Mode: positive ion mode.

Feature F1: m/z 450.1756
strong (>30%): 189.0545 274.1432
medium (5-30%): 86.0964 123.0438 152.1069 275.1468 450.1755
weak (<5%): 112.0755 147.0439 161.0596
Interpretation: Likely formula C22H27NO9 ([M+H]+, ion C22H28NO9+). Retention 3.5 min.
Candidates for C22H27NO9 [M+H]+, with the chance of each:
- O=C(O)C1OC(Oc2cc(C=CC=CC(=O)N3CCCCC3)ccc2O)C(O)C(O)C1O (19%)
- O=C(O)C1OC(Oc2ccc(C=CC=CC(=O)N3CCCCC3)cc2O)C(O)C(O)C1O (in silico) (7%)
- other (74%)
Assigned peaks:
- 450.1755 C22H28NO9+ (precursor)
- 274.1432 C16H20NO3+ loss of C6H8O6
- 189.0545 C11H9O3+
- 161.0596 C10H9O2+
- 152.1069 C9H14NO+
- 147.0439 C9H7O2+
- 123.0438 C7H7O2+
- 112.0755 C6H10NO+
- 86.0964 C5H12N+

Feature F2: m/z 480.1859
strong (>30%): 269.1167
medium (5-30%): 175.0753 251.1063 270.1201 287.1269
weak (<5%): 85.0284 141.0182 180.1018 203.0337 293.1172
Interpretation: Likely formula C23H26O10 ([M+NH4]+, ion C23H30NO10+). Retention 3.5 min.
Assigned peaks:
- 287.1269 C17H19O4+ loss of C6H11NO6
- 269.1167 C17H17O3+
- 251.1063 C17H15O2+
- 175.0753 C11H11O2+

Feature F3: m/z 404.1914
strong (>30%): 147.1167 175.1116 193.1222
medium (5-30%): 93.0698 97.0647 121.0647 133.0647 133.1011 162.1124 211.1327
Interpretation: Likely formula C18H26O9 ([M+NH4]+, ion C18H30NO9+). Retention 3.4 min.
Assigned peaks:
- 211.1327 C12H19O3+ loss of C6H11NO6
- 193.1222 C12H17O2+
- 175.1116 C12H15O+
- 162.1124 C7H16NO3+
- 147.1167 C11H15+
- 133.1011 C10H13+
- 133.0647 C9H9O+
- 121.0647 C8H9O+
- 97.0647 C6H9O+
- 93.0698 C7H9+

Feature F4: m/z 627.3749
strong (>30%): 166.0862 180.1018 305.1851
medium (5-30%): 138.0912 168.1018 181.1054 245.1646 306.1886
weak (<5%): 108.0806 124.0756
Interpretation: Not annotated. Retention 3.4 min.

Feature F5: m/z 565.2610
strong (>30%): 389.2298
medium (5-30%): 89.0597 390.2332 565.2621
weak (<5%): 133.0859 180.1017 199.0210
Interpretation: Likely formula C27H42O11 ([M+Na]+, ion C27H42NaO11+). Likely class: Steroids and steroid derivatives. Retention 3.7 min.
Candidates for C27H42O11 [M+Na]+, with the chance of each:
- Cortolone-3-glucuronide, CC12CC(OC3OC(C(=O)O)C(O)C(O)C3O)CCC1CCC1C2C(=O)CC2(C)C1CCC2(O)C(O)CO (21%)
- CC12CCC(O)CC1CCC1C2C(O)CC2(C)C1CCC2(O)C(=O)COC1OC(C(=O)O)C(O)C(O)C1O (11%)
- CC12CCC(OC3OC(C(=O)O)C(O)C(O)C3O)CC1CCC1C2C(O)CC2(C)C1CCC2(O)C(=O)CO (8%)
- CC12CC(=O)C(OC3OC(C(=O)O)C(O)C(O)C3O)CC1CCC1C2C(O)CC2(C)C1CCC2(O)CCO (5%)
- other (55%)
Assigned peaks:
- 565.2621 C27H42NaO11+ (precursor)
- 389.2298 C21H34NaO5+ loss of C6H8O6
- 199.0210 C6H8NaO6+
- 89.0597 C4H9O2+

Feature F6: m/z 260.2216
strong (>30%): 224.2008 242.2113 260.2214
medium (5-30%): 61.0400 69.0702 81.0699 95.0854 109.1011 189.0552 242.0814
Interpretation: Ion formula probably C14H30NO3+. Retention 3.6 min.
Assigned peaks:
- 260.2214 C14H30NO3+ (precursor)
- 242.2113 C14H28NO2+ loss of H2O
- 224.2008 C14H26NO+ loss of 2 H2O
- 109.1011 C8H13+ loss of C6H17NO3
- 95.0854 C7H11+ loss of C7H19NO3
- 81.0699 C6H9+ loss of C8H21NO3
- 69.0702 C5H9+ loss of C9H21NO3

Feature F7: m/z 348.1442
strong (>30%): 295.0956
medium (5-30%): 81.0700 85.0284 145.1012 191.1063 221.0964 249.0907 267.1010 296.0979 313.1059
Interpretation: Likely formula C18H18O6 ([M+NH4]+, ion C18H22NO6+). Retention 3.4 min.
Candidates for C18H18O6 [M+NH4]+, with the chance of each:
- O=C(O)CCc1ccc(O)c(-c2cc(CCC(=O)O)ccc2O)c1 (20%)
- 2,2-bis(3-hydroxyphenyl)hexanedioic acid, O=C(O)CCCC(C(=O)O)(c1cccc(O)c1)c1cccc(O)c1 (5%)
- other (75%)
Assigned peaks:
- 313.1059 C18H17O5+ loss of H2O + NH3
- 295.0956 C18H15O4+ loss of 2 H2O + NH3
- 267.1010 C17H15O3+ loss of CH7NO3
- 249.0907 C17H13O2+ loss of CH9NO4
- 221.0964 C16H13O+ loss of C2H9NO5
- 191.1063 C12H15O2+ loss of C6H7NO4
- 145.1012 C11H13+
- 85.0284 C4H5O2+
- 81.0700 C6H9+

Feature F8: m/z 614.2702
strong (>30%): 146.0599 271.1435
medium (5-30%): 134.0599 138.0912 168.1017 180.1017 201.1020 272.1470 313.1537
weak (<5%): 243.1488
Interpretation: Unknown. Retention 3.5 min.

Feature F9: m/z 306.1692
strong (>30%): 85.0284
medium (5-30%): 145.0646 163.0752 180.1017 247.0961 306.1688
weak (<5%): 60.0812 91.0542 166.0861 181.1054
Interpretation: Composition C17H24NO4+; not identified further. Retention 3.5 min.
Assigned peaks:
- 306.1688 C17H24NO4+ (precursor)
- 247.0961 C14H15O4+ loss of C3H9N
- 180.1017 C10H14NO2+ loss of C7H10O2
- 163.0752 C10H11O2+ loss of C7H13NO2
- 145.0646 C10H9O+ loss of C7H15NO3
- 85.0284 C4H5O2+
- 60.0812 C3H10N+

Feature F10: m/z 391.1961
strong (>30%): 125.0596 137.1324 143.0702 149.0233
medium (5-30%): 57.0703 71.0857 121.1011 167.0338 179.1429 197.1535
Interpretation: Likely formula C18H30O9 ([M+H]+, ion C18H31O9+). Retention 3.7 min.
Assigned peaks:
- 197.1535 C12H21O2+ loss of C6H10O7
- 179.1429 C12H19O+
- 167.0338 C8H7O4+
- 149.0233 C8H5O3+
- 143.0702 C7H11O3+
- 137.1324 C10H17+
- 125.0596 C7H9O2+
- 121.1011 C9H13+
- 71.0857 C5H11+
- 57.0703 C4H9+

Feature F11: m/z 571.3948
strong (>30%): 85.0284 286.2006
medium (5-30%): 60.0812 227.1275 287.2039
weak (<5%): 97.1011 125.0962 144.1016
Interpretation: Composition C30H55N2O8+; not identified further. Likely class: Fatty Acyls. Retention 3.4 min.
Assigned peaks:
- 286.2006 C15H28NO4+
- 227.1275 C12H19O4+
- 85.0284 C4H5O2+
- 60.0812 C3H10N+

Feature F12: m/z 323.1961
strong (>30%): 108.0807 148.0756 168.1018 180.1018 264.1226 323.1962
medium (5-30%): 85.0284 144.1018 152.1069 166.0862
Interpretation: Likely formula C17H26N2O4 ([M+H]+, ion C17H27N2O4+). Retention 3.3 min.
Candidates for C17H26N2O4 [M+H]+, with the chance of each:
- CCCCc1ccc(C(=O)OC(CC(=O)[O-])C[N+](C)(C)C)nc1 (in silico) (17%)
- other (83%)
Assigned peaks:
- 323.1962 C17H27N2O4+ (precursor)
- 264.1226 C14H18NO4+ loss of C3H9N
- 180.1018 C10H14NO2+ loss of C7H13NO2
- 168.1018 C9H14NO2+ loss of C8H13NO2
- 166.0862 C9H12NO2+ loss of C8H15NO2
- 152.1069 C9H14NO+ loss of C8H13NO3
- 148.0756 C9H10NO+ loss of C8H17NO3
- 144.1018 C7H14NO2+ loss of C10H13NO2
- 108.0807 C7H10N+
- 85.0284 C4H5O2+

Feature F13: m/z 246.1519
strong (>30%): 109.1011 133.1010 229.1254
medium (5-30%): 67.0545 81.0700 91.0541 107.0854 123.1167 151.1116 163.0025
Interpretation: Composition C12H24NO2S+; not identified further. Retention 3.7 min.
Assigned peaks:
- 229.1254 C12H21O2S+ loss of NH3
- 151.1116 C10H15O+ loss of C2H9NOS
- 133.1010 C10H13+ loss of C2H11NO2S
- 123.1167 C9H15+ loss of C3H9NO2S
- 109.1011 C8H13+ loss of C4H11NO2S
- 107.0854 C8H11+ loss of C4H13NO2S
- 91.0541 C7H7+ loss of C5H17NO2S
- 81.0700 C6H9+ loss of C6H15NO2S
- 67.0545 C5H7+ loss of C7H17NO2S

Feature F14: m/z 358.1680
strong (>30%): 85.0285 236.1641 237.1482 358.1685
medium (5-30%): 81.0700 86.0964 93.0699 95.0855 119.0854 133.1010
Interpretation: Ion formula probably C17H28NO5S+. Retention 3.5 min.
Assigned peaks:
- 358.1685 C17H28NO5S+ (precursor)
- 237.1482 C14H21O3+ loss of C3H7NO2S
- 236.1641 C14H22NO2+ loss of C3H6O3S
- 133.1010 C10H13+
- 119.0854 C9H11+
- 95.0855 C7H11+
- 93.0699 C7H9+
- 86.0964 C5H12N+
- 85.0285 C4H5O2+
- 81.0700 C6H9+

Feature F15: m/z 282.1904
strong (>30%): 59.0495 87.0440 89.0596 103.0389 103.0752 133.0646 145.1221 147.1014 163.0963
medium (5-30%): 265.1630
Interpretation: Likely formula C12H24O6 ([M+NH4]+, ion C12H28NO6+). Likely class: Carboxylic acids and derivatives. Retention 3.5 min.
Candidates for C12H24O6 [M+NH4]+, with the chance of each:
- 2-[2-[2-(2-butoxyethoxy)ethoxy]ethoxy]acetic acid, CCCCOCCOCCOCCOCC(=O)O (51%)
- other (49%)
Assigned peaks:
- 163.0963 C7H15O4+ loss of C5H13NO2
- 147.1014 C7H15O3+ loss of C5H13NO3
- 145.1221 C8H17O2+ loss of C4H11NO4
- 133.0646 C9H9O+ loss of C3H19NO5
- 103.0752 C5H11O2+ loss of C7H17NO4
- 103.0389 C4H7O3+ loss of C8H21NO3
- 89.0596 C4H9O2+ loss of C8H19NO4
- 87.0440 C4H7O2+ loss of C8H21NO4
- 59.0495 C3H7O+

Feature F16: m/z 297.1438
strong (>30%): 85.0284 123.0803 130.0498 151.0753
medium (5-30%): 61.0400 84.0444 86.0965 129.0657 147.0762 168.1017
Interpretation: Likely formula C14H20N2O5 ([M+H]+, ion C14H21N2O5+). Likely class: Carboxylic acids and derivatives. Retention 3.2 min.
Assigned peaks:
- 168.1017 C9H14NO2+ loss of C5H7NO3
- 151.0753 C9H11O2+ loss of C5H10N2O3
- 147.0762 C5H11N2O3+ loss of C9H10O2
- 130.0498 C5H8NO3+ loss of C9H13NO2
- 129.0657 C5H9N2O2+ loss of C9H12O3
- 123.0803 C8H11O+ loss of C6H10N2O4
- 86.0965 C5H12N+
- 85.0284 C4H5O2+
- 84.0444 C4H6NO+

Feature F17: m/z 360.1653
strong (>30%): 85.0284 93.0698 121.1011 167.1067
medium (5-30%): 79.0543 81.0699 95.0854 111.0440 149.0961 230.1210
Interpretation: Likely formula C16H22O8 ([M+NH4]+, ion C16H26NO8+). Retention 3.7 min.
Assigned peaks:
- 167.1067 C10H15O2+ loss of C6H11NO6
- 149.0961 C10H13O+
- 121.1011 C9H13+
- 111.0440 C6H7O2+
- 95.0854 C7H11+
- 93.0698 C7H9+
- 85.0284 C4H5O2+
- 81.0699 C6H9+
- 79.0543 C6H7+

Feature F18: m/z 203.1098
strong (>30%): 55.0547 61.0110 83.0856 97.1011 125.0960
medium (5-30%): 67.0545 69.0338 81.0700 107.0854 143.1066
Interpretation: Composition C10H19O2S+; not identified further. Retention 3.3 min.
Assigned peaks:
- 143.1066 C8H15O2+ loss of C2H4S
- 125.0960 C8H13O+ loss of C2H6OS
- 107.0854 C8H11+ loss of C2H8O2S
- 97.1011 C7H13+ loss of C3H6O2S
- 83.0856 C6H11+ loss of C4H8O2S
- 81.0700 C6H9+ loss of C4H10O2S
- 69.0338 C4H5O+ loss of C6H14OS
- 67.0545 C5H7+ loss of C5H12O2S
- 61.0110 C2H5S+ loss of C8H14O2
- 55.0547 C4H7+ loss of C6H12O2S

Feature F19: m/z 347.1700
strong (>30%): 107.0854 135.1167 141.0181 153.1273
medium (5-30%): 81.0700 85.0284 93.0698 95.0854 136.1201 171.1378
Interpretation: Likely formula C16H26O8 ([M+H]+, ion C16H27O8+). Retention 3.2 min.
Assigned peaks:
- 171.1378 C10H19O2+ loss of C6H8O6
- 153.1273 C10H17O+ loss of C6H10O7
- 141.0181 C6H5O4+
- 135.1167 C10H15+
- 107.0854 C8H11+
- 95.0854 C7H11+
- 93.0698 C7H9+
- 85.0284 C4H5O2+
- 81.0700 C6H9+

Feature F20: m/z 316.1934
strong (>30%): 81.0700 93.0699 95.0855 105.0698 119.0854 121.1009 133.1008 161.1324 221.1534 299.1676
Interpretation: Ion formula probably C16H30NO3S+. Retention 3.7 min.
Assigned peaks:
- 299.1676 C16H27O3S+ loss of NH3
- 221.1534 C14H21O2+ loss of C2H9NOS
- 161.1324 C12H17+ loss of C4H13NO3S
- 133.1008 C10H13+ loss of C6H17NO3S
- 121.1009 C9H13+ loss of C7H17NO3S
- 119.0854 C9H11+ loss of C7H19NO3S
- 105.0698 C8H9+
- 95.0855 C7H11+
- 93.0699 C7H9+
- 81.0700 C6H9+

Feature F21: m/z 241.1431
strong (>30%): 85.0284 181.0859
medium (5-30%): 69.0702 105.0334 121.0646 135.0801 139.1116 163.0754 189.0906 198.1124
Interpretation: Likely formula C13H20O4 ([M+H]+, ion C13H21O4+). Retention 3.7 min.
Assigned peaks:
- 189.0906 C12H13O2+ loss of CH8O2
- 181.0859 C10H13O3+ loss of C3H8O
- 163.0754 C10H11O2+ loss of C3H10O2
- 139.1116 C9H15O+ loss of C4H6O3
- 135.0801 C9H11O+ loss of C4H10O3
- 121.0646 C8H9O+ loss of C5H12O3
- 105.0334 C7H5O+ loss of C6H16O3
- 85.0284 C4H5O2+ loss of C9H16O2
- 69.0702 C5H9+ loss of C8H12O4

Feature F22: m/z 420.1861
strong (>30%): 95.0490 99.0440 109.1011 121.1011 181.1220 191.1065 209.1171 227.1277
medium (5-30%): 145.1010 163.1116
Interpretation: Likely formula C18H26O10 ([M+NH4]+, ion C18H30NO10+). Retention 3.4 min.
Assigned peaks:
- 227.1277 C12H19O4+ loss of C6H11NO6
- 209.1171 C12H17O3+
- 191.1065 C12H15O2+
- 181.1220 C11H17O2+
- 163.1116 C11H15O+
- 145.1010 C11H13+
- 121.1011 C9H13+
- 109.1011 C8H13+
- 99.0440 C5H7O2+
- 95.0490 C6H7O+

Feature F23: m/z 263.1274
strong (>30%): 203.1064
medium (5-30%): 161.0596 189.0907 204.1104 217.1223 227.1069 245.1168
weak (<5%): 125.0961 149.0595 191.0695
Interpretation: Composition C15H19O4+; not identified further. Retention 3.6 min.
Assigned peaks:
- 245.1168 C15H17O3+ loss of H2O
- 227.1069 C15H15O2+ loss of 2 H2O
- 217.1223 C14H17O2+ loss of CH2O2
- 203.1064 C13H15O2+ loss of C2H4O2
- 191.0695 C11H11O3+ loss of C4H8O
- 189.0907 C12H13O2+ loss of C3H6O2
- 161.0596 C10H9O2+ loss of C5H10O2
- 149.0595 C9H9O2+ loss of C6H10O2
- 125.0961 C8H13O+ loss of C7H6O3

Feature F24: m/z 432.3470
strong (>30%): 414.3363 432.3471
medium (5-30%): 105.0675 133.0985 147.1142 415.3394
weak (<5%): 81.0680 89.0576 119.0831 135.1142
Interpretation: Composition C27H46NO3+; not identified further. Retention 3.6 min.
Assigned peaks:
- 432.3471 C27H46NO3+ (precursor)
- 414.3363 C27H44NO2+ loss of H2O

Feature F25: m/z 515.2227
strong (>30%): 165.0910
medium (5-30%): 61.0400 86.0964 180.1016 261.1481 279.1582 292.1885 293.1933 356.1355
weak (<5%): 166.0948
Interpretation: No annotation. Retention 3.7 min.

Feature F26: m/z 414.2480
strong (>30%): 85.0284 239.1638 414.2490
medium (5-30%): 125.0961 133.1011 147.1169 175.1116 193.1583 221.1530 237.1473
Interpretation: Composition C21H36NO7+; not identified further. Retention 3.5 min.
Assigned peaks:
- 414.2490 C21H36NO7+ (precursor)
- 239.1638 C14H23O3+ loss of C7H13NO4
- 221.1530 C14H21O2+ loss of C7H15NO5
- 193.1583 C13H21O+
- 175.1116 C12H15O+
- 147.1169 C11H15+
- 133.1011 C10H13+
- 125.0961 C8H13O+
- 85.0284 C4H5O2+

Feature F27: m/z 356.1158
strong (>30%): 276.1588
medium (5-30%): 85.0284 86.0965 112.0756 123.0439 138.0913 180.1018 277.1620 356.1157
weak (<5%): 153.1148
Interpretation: Likely formula C16H21NO6S ([M+H]+, ion C16H22NO6S+). Likely class: Organic sulfuric acids and derivatives. Retention 3.7 min.
Candidates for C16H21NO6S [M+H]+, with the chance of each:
- O=C(C=CCCc1ccc(OS(=O)(=O)O)c(O)c1)N1CCCCC1 (in silico) (9%)
- O=C(C=CCCc1ccc(O)c(OS(=O)(=O)O)c1)N1CCCCC1 (in silico) (6%)
- other (85%)
Assigned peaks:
- 356.1157 C16H22NO6S+ (precursor)
- 276.1588 C16H22NO3+ loss of SO3
- 180.1018 C10H14NO2+ loss of C6H8O4S
- 138.0913 C8H12NO+
- 123.0439 C7H7O2+
- 112.0756 C6H10NO+
- 86.0965 C5H12N+
- 85.0284 C4H5O2+

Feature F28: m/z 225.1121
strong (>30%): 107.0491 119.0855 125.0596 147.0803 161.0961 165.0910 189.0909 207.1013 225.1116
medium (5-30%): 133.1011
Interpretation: Composition C12H17O4+; not identified further. Retention 3.2 min.
Assigned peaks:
- 225.1116 C12H17O4+ (precursor)
- 207.1013 C12H15O3+ loss of H2O
- 189.0909 C12H13O2+ loss of 2 H2O
- 165.0910 C10H13O2+ loss of C2H4O2
- 161.0961 C11H13O+ loss of CH2O2 + H2O
- 147.0803 C10H11O+ loss of C2H6O3
- 133.1011 C10H13+ loss of C2H4O4
- 125.0596 C7H9O2+ loss of C5H8O2
- 119.0855 C9H11+ loss of C3H6O4
- 107.0491 C7H7O+ loss of C5H10O3

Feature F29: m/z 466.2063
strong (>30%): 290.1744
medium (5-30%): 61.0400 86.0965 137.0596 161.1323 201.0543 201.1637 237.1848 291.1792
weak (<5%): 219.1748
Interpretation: Likely formula C23H31NO9 ([M+H]+, ion C23H32NO9+). Retention 3.5 min.
Assigned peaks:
- 290.1744 C17H24NO3+ loss of C6H8O6
- 237.1848 C15H25O2+
- 219.1748 C15H23O+
- 201.1637 C15H21+
- 201.0543 C12H9O3+
- 161.1323 C12H17+
- 137.0596 C8H9O2+
- 86.0965 C5H12N+

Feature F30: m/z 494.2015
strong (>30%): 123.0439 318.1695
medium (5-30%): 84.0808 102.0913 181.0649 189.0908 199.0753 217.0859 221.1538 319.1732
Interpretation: Composition C24H32NO10+; not identified further. Retention 3.4 min.
Assigned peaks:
- 318.1695 C18H24NO4+ loss of C6H8O6
- 221.1538 C14H21O2+
- 217.0859 C13H13O3+
- 199.0753 C13H11O2+
- 189.0908 C12H13O2+
- 181.0649 C13H9O+
- 123.0439 C7H7O2+
- 102.0913 C5H12NO+
- 84.0808 C5H10N+

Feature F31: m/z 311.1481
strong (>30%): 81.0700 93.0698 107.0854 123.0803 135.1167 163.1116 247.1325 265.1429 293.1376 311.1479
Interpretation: Composition C16H23O6+; not identified further. Retention 3.2 min.
Candidates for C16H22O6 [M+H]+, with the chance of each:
- CC1=C(C(=O)O)OC2OC3(C)CCC4C(C)CCC1C24OO3 (18%)
- CC1CCC2C(C3CO3)C(=O)OC3OC4(C)CCC1C32OO4 (9%)
- other (73%)
Assigned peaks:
- 311.1479 C16H23O6+ (precursor)
- 293.1376 C16H21O5+ loss of H2O
- 265.1429 C15H21O4+ loss of CH2O2
- 247.1325 C15H19O3+ loss of CH2O2 + H2O
- 163.1116 C11H15O+ loss of C5H8O5
- 135.1167 C10H15+ loss of C6H8O6
- 123.0803 C8H11O+ loss of C8H12O5
- 107.0854 C8H11+
- 93.0698 C7H9+
- 81.0700 C6H9+

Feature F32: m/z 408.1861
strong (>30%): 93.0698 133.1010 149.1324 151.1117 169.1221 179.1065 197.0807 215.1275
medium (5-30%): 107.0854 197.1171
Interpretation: Likely formula C17H26O10 ([M+NH4]+, ion C17H30NO10+). Retention 3.3 min.
Assigned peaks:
- 215.1275 C11H19O4+ loss of C6H11NO6
- 197.1171 C11H17O3+
- 197.0807 C10H13O4+
- 179.1065 C11H15O2+
- 169.1221 C10H17O2+
- 151.1117 C10H15O+
- 149.1324 C11H17+
- 133.1010 C10H13+
- 107.0854 C8H11+
- 93.0698 C7H9+

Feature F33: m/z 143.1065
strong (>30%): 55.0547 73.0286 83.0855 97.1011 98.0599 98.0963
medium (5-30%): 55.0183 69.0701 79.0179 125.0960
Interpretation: Likely formula C8H14O2 ([M+H]+, ion C8H15O2+). Retention 3.3 min.
Candidates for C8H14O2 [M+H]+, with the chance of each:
- CCCC1CCCC(=O)O1 (14%)
- gamma-Octanolactone, CCCCC1CCC(=O)O1 (6%)
- other (80%)
Assigned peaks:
- 125.0960 C8H13O+ loss of H2O
- 97.1011 C7H13+ loss of CH2O2
- 83.0855 C6H11+ loss of C2H4O2
- 73.0286 C3H5O2+ loss of C5H10
- 69.0701 C5H9+ loss of C3H6O2
- 55.0547 C4H7+ loss of C4H8O2
- 55.0183 C3H3O+ loss of C5H12O

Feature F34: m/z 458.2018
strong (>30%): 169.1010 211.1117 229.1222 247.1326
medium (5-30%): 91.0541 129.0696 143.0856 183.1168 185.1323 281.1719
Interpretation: Likely formula C21H28O10 ([M+NH4]+, ion C21H32NO10+). Retention 3.3 min.
Assigned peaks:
- 247.1326 C15H19O3+
- 229.1222 C15H17O2+
- 211.1117 C15H15O+
- 185.1323 C14H17+
- 183.1168 C14H15+
- 169.1010 C13H13+
- 143.0856 C11H11+
- 129.0696 C10H9+
- 91.0541 C7H7+

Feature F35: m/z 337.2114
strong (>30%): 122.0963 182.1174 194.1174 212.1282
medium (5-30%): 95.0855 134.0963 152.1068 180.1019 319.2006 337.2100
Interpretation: Formula C18H28N2O4 ([M+H]+), rings plus double bonds: 6. No structure assigned. Retention 3.7 min.
Assigned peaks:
- 337.2100 C18H29N2O4+ (precursor)
- 319.2006 C18H27N2O3+ loss of H2O
- 212.1282 C11H18NO3+ loss of C7H11NO
- 194.1174 C11H16NO2+ loss of C7H13NO2
- 182.1174 C10H16NO2+ loss of C8H13NO2
- 180.1019 C10H14NO2+ loss of C8H15NO2
- 152.1068 C9H14NO+ loss of C9H15NO3
- 134.0963 C9H12N+
- 122.0963 C8H12N+
- 95.0855 C7H11+

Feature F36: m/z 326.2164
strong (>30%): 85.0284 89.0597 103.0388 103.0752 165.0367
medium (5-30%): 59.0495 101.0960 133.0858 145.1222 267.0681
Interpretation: Likely formula C14H28O7 ([M+NH4]+, ion C14H32NO7+). Retention 3.6 min.
Candidates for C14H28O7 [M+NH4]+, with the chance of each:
- 2-[2-[2-[2-(2-butoxyethoxy)ethoxy]ethoxy]ethoxy]acetic acid, CCCCOCCOCCOCCOCCOCC(=O)O (46%)
- other (54%)
Assigned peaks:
- 145.1222 C8H17O2+ loss of C6H15NO5
- 133.0858 C6H13O3+ loss of C8H19NO4
- 103.0752 C5H11O2+
- 103.0388 C4H7O3+
- 101.0960 C6H13O+
- 89.0597 C4H9O2+
- 85.0284 C4H5O2+
- 59.0495 C3H7O+

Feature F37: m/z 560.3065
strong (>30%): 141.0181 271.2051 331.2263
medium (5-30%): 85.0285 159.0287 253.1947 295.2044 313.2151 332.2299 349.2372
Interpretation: Likely formula C27H42O11 ([M+NH4]+, ion C27H46NO11+). Likely class: Steroids and steroid derivatives. Retention 3.7 min.
Candidates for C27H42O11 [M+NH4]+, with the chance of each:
- Cortolone-3-glucuronide, CC12CC(OC3OC(C(=O)O)C(O)C(O)C3O)CCC1CCC1C2C(=O)CC2(C)C1CCC2(O)C(O)CO (44%)
- CC12CCC(OC3OC(C(=O)O)C(O)C(O)C3O)CC1CCC1C2C(=O)CC2(C)C1CCC2(O)C(O)CO (18%)
- other (38%)
Assigned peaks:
- 349.2372 C21H33O4+
- 331.2263 C21H31O3+
- 295.2044 C21H27O+
- 271.2051 C19H27O+
- 253.1947 C19H25+
- 159.0287 C6H7O5+
- 141.0181 C6H5O4+
- 85.0285 C4H5O2+

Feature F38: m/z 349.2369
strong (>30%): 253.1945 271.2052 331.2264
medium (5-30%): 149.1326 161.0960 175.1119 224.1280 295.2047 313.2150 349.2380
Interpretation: Composition C21H33O4+; not identified further. Likely class: Steroids and steroid derivatives. Retention 3.7 min.
Assigned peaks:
- 349.2380 C21H33O4+ (precursor)
- 331.2264 C21H31O3+ loss of H2O
- 313.2150 C21H29O2+ loss of 2 H2O
- 295.2047 C21H27O+ loss of 3 H2O
- 271.2052 C19H27O+ loss of C2H6O3
- 253.1945 C19H25+ loss of C2H8O4
- 175.1119 C12H15O+ loss of C9H18O3
- 161.0960 C11H13O+ loss of C10H20O3
- 149.1326 C11H17+

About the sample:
Species: Homo sapiens
MS platform: Q Exactive
Sample metadata: method: C18 RP-UHPLC, positive mode, Q Exactive; clinical group: no diabetes, overweight; material: urine
Study: IIN - Seed Urine Data
